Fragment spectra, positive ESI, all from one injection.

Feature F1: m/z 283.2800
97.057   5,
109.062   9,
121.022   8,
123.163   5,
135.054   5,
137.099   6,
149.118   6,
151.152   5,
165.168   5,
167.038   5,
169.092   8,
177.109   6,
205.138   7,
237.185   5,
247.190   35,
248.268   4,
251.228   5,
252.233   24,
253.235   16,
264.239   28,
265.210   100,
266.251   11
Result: Unassigned. tR 1429 s.

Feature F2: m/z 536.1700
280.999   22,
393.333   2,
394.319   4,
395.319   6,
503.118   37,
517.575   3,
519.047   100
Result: Unassigned. tR 1463 s.

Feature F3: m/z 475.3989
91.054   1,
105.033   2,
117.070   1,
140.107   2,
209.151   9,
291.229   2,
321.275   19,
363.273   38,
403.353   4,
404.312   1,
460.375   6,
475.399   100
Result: Not annotated. tR 1472 s.

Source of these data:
Sample origin: Homo sapiens
MS platform: LTQ Orbitrap Velos
Run details: material: primary human airway epithelial cells; method: lipidomics, positive mode, LC-MS/MS, LTQ Orbitrap Velos; extract: MPLEx chloroform/methanol, lipid phase; treatment: icMERS-CoV infection; time: 0 h
Dataset: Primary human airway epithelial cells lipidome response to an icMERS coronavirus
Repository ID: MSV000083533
